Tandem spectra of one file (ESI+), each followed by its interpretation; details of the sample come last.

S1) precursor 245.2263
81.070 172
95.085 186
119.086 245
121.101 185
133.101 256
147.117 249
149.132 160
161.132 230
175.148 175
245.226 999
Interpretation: Composition C18H29+; not identified further. Estimated probability 1.00. It comes off at 386 s.
Peak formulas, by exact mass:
  m/z 245.226 C18H29+ (precursor)
  m/z 175.148 C13H19+ (C5H10 lost)
  m/z 161.132 C12H17+ (C6H12 lost)
  m/z 149.132 C11H17+ (C7H12 lost)
  m/z 147.117 C11H15+ (C7H14 lost)
  m/z 133.101 C10H13+
  m/z 121.101 C9H13+
  m/z 119.086 C9H11+
  m/z 95.085 C7H11+
  m/z 81.070 C6H9+

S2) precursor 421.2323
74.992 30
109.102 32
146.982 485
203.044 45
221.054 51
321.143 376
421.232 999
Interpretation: Likely formula C18H39O7P ([M+Na]+, ion C18H39NaO7P+). Likely class: Organic phosphoric acids and derivatives. Estimated probability 1.00. It comes off at 393 s.
Peak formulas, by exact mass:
  m/z 421.232 C18H39NaO7P+ (precursor)
  m/z 321.143 C12H27NaO6P+
  m/z 221.054 C6H15NaO5P+
  m/z 203.044 C6H13NaO4P+
  m/z 146.982 C2H5NaO4P+
  m/z 109.102 C8H13+
Possible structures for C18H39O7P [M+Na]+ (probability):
  Tri(butoxyethyl)phosphate, CCCCOCCOP(=O)(OCCOCCCC)OCCOCCCC 0.17
  something else 0.83

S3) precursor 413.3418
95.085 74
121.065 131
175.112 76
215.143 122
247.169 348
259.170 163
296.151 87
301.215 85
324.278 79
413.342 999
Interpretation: Composition C28H45O2+; not identified further. Estimated probability 0.97. It comes off at 465 s.
Peak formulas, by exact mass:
  m/z 413.342 C28H45O2+ (precursor)
  m/z 259.170 C17H23O2+
  m/z 247.169 C16H23O2+
  m/z 215.143 C15H19O+
  m/z 175.112 C12H15O+
  m/z 121.065 C8H9O+
  m/z 95.085 C7H11+

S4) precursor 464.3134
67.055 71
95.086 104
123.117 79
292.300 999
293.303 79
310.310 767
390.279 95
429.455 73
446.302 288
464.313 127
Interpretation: [M+H]+ of LPE O-18:2, C23H46NO6P. Estimated probability 0.93. It comes off at 392 s.
Peak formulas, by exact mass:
  m/z 464.313 C23H47NO6P+ (precursor)
  m/z 446.302 C23H45NO5P+ (H2O lost)
  m/z 310.310 C20H40NO+
  m/z 292.300 C20H38N+
  m/z 123.117 C9H15+
  m/z 95.086 C7H11+
  m/z 67.055 C5H7+

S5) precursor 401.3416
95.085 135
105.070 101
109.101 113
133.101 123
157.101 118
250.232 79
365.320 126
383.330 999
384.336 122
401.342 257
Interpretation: Composition C27H45O2+; not identified further. Estimated probability 1.00. It comes off at 502 s.
Peak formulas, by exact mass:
  m/z 401.342 C27H45O2+ (precursor)
  m/z 383.330 C27H43O+ (H2O lost)
  m/z 365.320 C27H41+ (2 H2O lost)
  m/z 157.101 C12H13+
  m/z 133.101 C10H13+
  m/z 109.101 C8H13+
  m/z 105.070 C8H9+
  m/z 95.085 C7H11+

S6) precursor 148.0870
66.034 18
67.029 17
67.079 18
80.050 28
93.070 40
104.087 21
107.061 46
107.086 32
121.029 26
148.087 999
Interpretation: Composition C8H10N3+; not identified further. Estimated probability 0.97. It comes off at 470 s.
Peak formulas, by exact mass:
  m/z 148.087 C8H10N3+ (precursor)
  m/z 107.061 C6H7N2+ (C2H3N lost)
  m/z 93.070 C7H9+ (CHN3 lost)
  m/z 80.050 C5H6N+ (C3H4N2 lost)
  m/z 67.029 C3H3N2+ (C5H7N lost)
  m/z 66.034 C4H4N+ (C4H6N2 lost)

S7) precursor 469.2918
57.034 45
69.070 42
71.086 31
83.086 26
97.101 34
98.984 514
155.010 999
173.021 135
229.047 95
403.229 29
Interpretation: [M+H]+ of LPG O-16:1, C22H45O8P. Estimated probability 0.92. It comes off at 395 s.
Peak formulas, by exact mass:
  m/z 229.047 C6H14O7P+
  m/z 173.021 C3H10O6P+
  m/z 155.010 C3H8O5P+
  m/z 98.984 H4O4P+
  m/z 69.070 C5H9+
  m/z 57.034 C3H5O+

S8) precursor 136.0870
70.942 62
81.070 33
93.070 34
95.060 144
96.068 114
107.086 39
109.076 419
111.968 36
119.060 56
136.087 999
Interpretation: Composition C7H10N3+; not identified further. Estimated probability 1.00. It comes off at 504 s.
Peak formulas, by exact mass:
  m/z 136.087 C7H10N3+ (precursor)
  m/z 119.060 C7H7N2+ (NH3 lost)
  m/z 109.076 C6H9N2+ (HCN lost)
  m/z 95.060 C5H7N2+ (C2H3N lost)
  m/z 81.070 C6H9+ (CHN3 lost)

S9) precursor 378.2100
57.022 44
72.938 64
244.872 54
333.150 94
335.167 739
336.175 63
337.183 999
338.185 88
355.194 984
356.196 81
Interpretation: Unknown. It comes off at 501 s.

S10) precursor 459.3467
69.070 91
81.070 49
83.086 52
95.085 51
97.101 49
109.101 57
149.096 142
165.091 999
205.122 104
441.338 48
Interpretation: Composition C29H47O4+; not identified further. Likely class: Prenol lipids. Estimated probability 1.00. It comes off at 471 s.
Peak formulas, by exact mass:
  m/z 441.338 C29H45O3+ (H2O lost)
  m/z 205.122 C13H17O2+
  m/z 165.091 C10H13O2+
  m/z 149.096 C10H13O+
  m/z 109.101 C8H13+
  m/z 97.101 C7H13+
  m/z 95.085 C7H11+
  m/z 83.086 C6H11+
  m/z 81.070 C6H9+
  m/z 69.070 C5H9+

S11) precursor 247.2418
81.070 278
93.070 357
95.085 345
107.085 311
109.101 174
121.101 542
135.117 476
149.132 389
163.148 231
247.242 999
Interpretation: Composition C18H31+; not identified further. Estimated probability 1.00. It comes off at 412 s.
Peak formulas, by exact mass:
  m/z 247.242 C18H31+ (precursor)
  m/z 163.148 C12H19+ (C6H12 lost)
  m/z 149.132 C11H17+ (C7H14 lost)
  m/z 135.117 C10H15+
  m/z 121.101 C9H13+
  m/z 109.101 C8H13+
  m/z 107.085 C8H11+
  m/z 95.085 C7H11+
  m/z 93.070 C7H9+
  m/z 81.070 C6H9+

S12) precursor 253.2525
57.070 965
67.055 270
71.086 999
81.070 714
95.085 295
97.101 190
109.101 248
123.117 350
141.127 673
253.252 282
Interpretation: Composition C17H33O+; not identified further. Estimated probability 1.00. It comes off at 429 s.
Peak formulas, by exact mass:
  m/z 253.252 C17H33O+ (precursor)
  m/z 141.127 C9H17O+
  m/z 123.117 C9H15+
  m/z 109.101 C8H13+
  m/z 97.101 C7H13+
  m/z 95.085 C7H11+
  m/z 81.070 C6H9+
  m/z 71.086 C5H11+
  m/z 67.055 C5H7+
  m/z 57.070 C4H9+

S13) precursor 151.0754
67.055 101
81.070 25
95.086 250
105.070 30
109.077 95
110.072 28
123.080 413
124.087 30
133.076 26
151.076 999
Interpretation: Composition C9H11O2+; not identified further. Estimated probability 0.99. It comes off at 456 s.
Peak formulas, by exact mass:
  m/z 151.076 C9H11O2+ (precursor)
  m/z 123.080 C8H11O+ (CO lost)
  m/z 105.070 C8H9+ (CH2O2 lost)
  m/z 95.086 C7H11+ (C2O2 lost)
  m/z 81.070 C6H9+ (C3H2O2 lost)
  m/z 67.055 C5H7+ (C4H4O2 lost)

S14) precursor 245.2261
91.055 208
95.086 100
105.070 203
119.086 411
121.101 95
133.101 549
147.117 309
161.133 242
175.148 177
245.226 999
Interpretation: Composition C18H29+; not identified further. Estimated probability 1.00. It comes off at 429 s.
Peak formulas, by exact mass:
  m/z 245.226 C18H29+ (precursor)
  m/z 175.148 C13H19+ (C5H10 lost)
  m/z 161.133 C12H17+ (C6H12 lost)
  m/z 147.117 C11H15+ (C7H14 lost)
  m/z 133.101 C10H13+
  m/z 121.101 C9H13+
  m/z 119.086 C9H11+
  m/z 105.070 C8H9+
  m/z 95.086 C7H11+
  m/z 91.055 C7H7+

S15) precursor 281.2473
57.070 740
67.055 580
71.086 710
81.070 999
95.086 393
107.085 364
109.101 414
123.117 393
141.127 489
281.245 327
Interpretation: Composition C18H33O2+; not identified further. Estimated probability 1.00. It comes off at 429 s.
Peak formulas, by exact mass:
  m/z 281.245 C18H33O2+ (precursor)
  m/z 141.127 C9H17O+
  m/z 123.117 C9H15+
  m/z 109.101 C8H13+
  m/z 107.085 C8H11+
  m/z 95.086 C7H11+
  m/z 81.070 C6H9+
  m/z 71.086 C5H11+
  m/z 67.055 C5H7+
  m/z 57.070 C4H9+

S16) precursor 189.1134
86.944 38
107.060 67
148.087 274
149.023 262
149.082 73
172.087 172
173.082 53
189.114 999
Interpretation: Composition C10H13N4+; not identified further. Estimated probability 0.92. It comes off at 526 s.
Peak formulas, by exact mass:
  m/z 189.114 C10H13N4+ (precursor)
  m/z 173.082 C9H9N4+ (CH4 lost)
  m/z 172.087 C10H10N3+ (NH3 lost)
  m/z 149.082 C7H9N4+ (C3H4 lost)
  m/z 148.087 C8H10N3+ (C2H3N lost)
  m/z 107.060 C6H7N2+ (C4H6N2 lost)

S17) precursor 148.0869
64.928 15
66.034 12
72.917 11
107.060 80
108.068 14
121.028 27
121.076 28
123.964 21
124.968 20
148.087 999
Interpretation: Composition C8H10N3+; not identified further. Estimated probability 1.00. It comes off at 522 s.
Peak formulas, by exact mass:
  m/z 148.087 C8H10N3+ (precursor)
  m/z 121.076 C7H9N2+ (HCN lost)
  m/z 108.068 C6H8N2+•
  m/z 107.060 C6H7N2+ (C2H3N lost)
  m/z 66.034 C4H4N+ (C4H6N2 lost)

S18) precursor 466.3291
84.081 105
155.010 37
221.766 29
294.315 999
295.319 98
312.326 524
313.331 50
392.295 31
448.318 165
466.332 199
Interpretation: Likely formula C23H48NO6P ([M+H]+, ion C23H49NO6P+). Estimated probability 0.97. It comes off at 422 s.
Peak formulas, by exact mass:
  m/z 466.332 C23H49NO6P+ (precursor)
  m/z 448.318 C23H47NO5P+ (H2O lost)
  m/z 312.326 C20H42NO+
  m/z 294.315 C20H40N+
  m/z 84.081 C5H10N+
Possible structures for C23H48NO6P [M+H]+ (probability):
  CCCCCCCCC=CCCCCCCCCNCCOP(=O)(O)OCC(O)CO (in silico) 0.09
  something else 0.91

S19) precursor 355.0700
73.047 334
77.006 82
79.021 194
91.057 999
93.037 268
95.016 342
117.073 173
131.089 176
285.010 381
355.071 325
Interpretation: Not annotated. It comes off at 495 s.

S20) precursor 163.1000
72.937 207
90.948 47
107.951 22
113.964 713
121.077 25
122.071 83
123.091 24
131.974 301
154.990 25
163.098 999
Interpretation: Unassigned. It comes off at 486 s.

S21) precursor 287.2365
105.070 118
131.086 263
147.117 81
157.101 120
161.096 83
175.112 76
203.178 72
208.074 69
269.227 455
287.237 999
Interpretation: Composition C20H31O+; not identified further. Estimated probability 1.00. It comes off at 467 s.
Peak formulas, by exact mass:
  m/z 287.237 C20H31O+ (precursor)
  m/z 269.227 C20H29+ (H2O lost)
  m/z 175.112 C12H15O+
  m/z 161.096 C11H13O+
  m/z 157.101 C12H13+
  m/z 147.117 C11H15+
  m/z 131.086 C10H11+
  m/z 105.070 C8H9+

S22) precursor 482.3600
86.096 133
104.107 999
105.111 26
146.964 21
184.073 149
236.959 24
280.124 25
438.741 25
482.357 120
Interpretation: C24H52NO6P, seen as [M+H]+: LPC O-16:0. It comes off at 385 s.
Peak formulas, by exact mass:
  m/z 482.357 C24H53NO6P+ (precursor)
  m/z 184.073 C5H15NO4P+
  m/z 104.107 C5H14NO+
  m/z 86.096 C5H12N+

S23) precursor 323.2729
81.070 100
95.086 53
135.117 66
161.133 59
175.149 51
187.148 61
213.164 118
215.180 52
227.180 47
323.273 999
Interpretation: Best ion formula, uncertain: C24H35+. Estimated probability 0.90. It comes off at 397 s.
Peak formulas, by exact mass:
  m/z 323.273 C24H35+ (precursor)
  m/z 227.180 C17H23+ (C7H12 lost)
  m/z 213.164 C16H21+
  m/z 187.148 C14H19+
  m/z 175.149 C13H19+
  m/z 161.133 C12H17+
  m/z 135.117 C10H15+
  m/z 95.086 C7H11+
  m/z 81.070 C6H9+

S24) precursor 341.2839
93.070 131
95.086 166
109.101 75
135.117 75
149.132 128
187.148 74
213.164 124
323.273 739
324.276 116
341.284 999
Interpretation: Composition C24H37O+; not identified further. Estimated probability 1.00. It comes off at 396 s.
Peak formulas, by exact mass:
  m/z 341.284 C24H37O+ (precursor)
  m/z 323.273 C24H35+ (H2O lost)
  m/z 213.164 C16H21+
  m/z 187.148 C14H19+
  m/z 149.132 C11H17+
  m/z 135.117 C10H15+
  m/z 109.101 C8H13+
  m/z 95.086 C7H11+
  m/z 93.070 C7H9+

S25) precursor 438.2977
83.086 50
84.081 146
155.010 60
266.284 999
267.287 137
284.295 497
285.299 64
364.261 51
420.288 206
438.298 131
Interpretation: C21H44NO6P, seen as [M+H]+: LPE O-16:1. It comes off at 383 s.
Peak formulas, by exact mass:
  m/z 438.298 C21H45NO6P+ (precursor)
  m/z 420.288 C21H43NO5P+ (H2O lost)
  m/z 364.261 C18H39NO4P+ (C3H6O2 lost)
  m/z 284.295 C18H38NO+
  m/z 266.284 C18H36N+
  m/z 155.010 C3H8O5P+
  m/z 84.081 C5H10N+
  m/z 83.086 C6H11+

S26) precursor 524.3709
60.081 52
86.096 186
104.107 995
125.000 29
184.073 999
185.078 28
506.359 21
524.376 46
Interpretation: [M+H]+ of LPC 18:0, C26H54NO7P (rule-based lipid annotation). It comes off at 413 s.
Peak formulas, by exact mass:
  m/z 524.376 C26H55NO7P+ (precursor)
  m/z 184.073 C5H15NO4P+
  m/z 104.107 C5H14NO+
  m/z 86.096 C5H12N+
  m/z 60.081 C3H10N+

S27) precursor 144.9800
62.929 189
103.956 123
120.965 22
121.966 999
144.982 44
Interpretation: No confident match or formula. It comes off at 495 s.

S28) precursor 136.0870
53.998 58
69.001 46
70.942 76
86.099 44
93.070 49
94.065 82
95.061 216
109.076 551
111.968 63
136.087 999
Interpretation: Composition C7H10N3+; not identified further. Estimated probability 1.00. It comes off at 460 s.
Peak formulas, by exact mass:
  m/z 136.087 C7H10N3+ (precursor)
  m/z 109.076 C6H9N2+ (HCN lost)
  m/z 95.061 C5H7N2+ (C2H3N lost)
  m/z 94.065 C6H8N+ (CH2N2 lost)

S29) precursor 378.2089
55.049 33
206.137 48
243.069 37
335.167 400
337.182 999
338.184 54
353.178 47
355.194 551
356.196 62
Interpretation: No confident match or formula. It comes off at 418 s.

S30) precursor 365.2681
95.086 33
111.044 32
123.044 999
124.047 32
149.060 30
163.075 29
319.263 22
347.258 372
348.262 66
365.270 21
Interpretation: Composition C22H37O4+; not identified further. Estimated probability 0.99. It comes off at 394 s.
Peak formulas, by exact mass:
  m/z 365.270 C22H37O4+ (precursor)
  m/z 347.258 C22H35O3+ (H2O lost)
  m/z 123.044 C7H7O2+

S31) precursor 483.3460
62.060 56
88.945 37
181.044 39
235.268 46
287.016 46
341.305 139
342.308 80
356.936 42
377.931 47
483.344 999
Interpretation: Not annotated. It comes off at 410 s.

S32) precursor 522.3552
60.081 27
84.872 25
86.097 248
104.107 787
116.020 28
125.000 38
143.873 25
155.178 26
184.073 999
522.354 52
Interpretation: [M+H]+ of LPC 18:1, C26H52NO7P (rule-based lipid annotation). It comes off at 384 s.
Peak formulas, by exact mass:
  m/z 522.354 C26H53NO7P+ (precursor)
  m/z 184.073 C5H15NO4P+
  m/z 104.107 C5H14NO+
  m/z 86.097 C5H12N+

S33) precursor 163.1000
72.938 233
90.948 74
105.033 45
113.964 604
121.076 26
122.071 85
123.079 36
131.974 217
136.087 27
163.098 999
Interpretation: Unknown. It comes off at 496 s.

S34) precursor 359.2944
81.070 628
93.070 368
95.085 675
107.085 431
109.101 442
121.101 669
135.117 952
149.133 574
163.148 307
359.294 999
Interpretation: C24H40O3, seen as [M+H-H2O]+. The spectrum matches Lithocholic acid, C(=O)(O)CCC(C)C1CCC2C3CCC4CC(O)CCC4(C)C3CCC12C (MSI level 2). It comes off at 396 s.
Peak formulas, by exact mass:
  m/z 359.294 C24H39O2+ (precursor)
  m/z 163.148 C12H19+
  m/z 149.133 C11H17+
  m/z 135.117 C10H15+
  m/z 121.101 C9H13+
  m/z 109.101 C8H13+
  m/z 107.085 C8H11+
  m/z 95.085 C7H11+
  m/z 93.070 C7H9+
  m/z 81.070 C6H9+

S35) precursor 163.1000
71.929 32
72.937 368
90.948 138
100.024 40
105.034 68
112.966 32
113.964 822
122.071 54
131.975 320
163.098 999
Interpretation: Not annotated. It comes off at 451 s.

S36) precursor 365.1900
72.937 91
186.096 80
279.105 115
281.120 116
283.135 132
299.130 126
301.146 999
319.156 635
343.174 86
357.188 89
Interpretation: Unassigned. It comes off at 450 s.

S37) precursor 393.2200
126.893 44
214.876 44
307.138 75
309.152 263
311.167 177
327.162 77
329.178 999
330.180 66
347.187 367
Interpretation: Unassigned. It comes off at 492 s.

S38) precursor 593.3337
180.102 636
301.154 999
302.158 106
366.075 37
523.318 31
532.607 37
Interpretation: Likely formula C33H44N4O6 ([M+H]+, ion C33H45N4O6+). Likely class: Tetrapyrroles and derivatives. Estimated probability 0.99. It comes off at 391 s.
Peak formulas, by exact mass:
  m/z 301.154 C17H21N2O3+
  m/z 180.102 C10H14NO2+
Possible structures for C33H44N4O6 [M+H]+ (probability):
  Urobilinogen, CCC1=C(C)C(Cc2[nH]c(Cc3[nH]c(CC4NC(=O)C(C)=C4CC)c(C)c3CCC(=O)O)c(CCC(=O)O)c2C)NC1=O 0.30
  something else 0.70

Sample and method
Species: Rattus
Instrument: Q Exactive
Preparation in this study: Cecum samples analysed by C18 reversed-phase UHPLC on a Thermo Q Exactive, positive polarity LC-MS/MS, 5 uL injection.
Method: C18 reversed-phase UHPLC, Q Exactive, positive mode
Material: cecum
Dataset: SEED - Rat Cecum
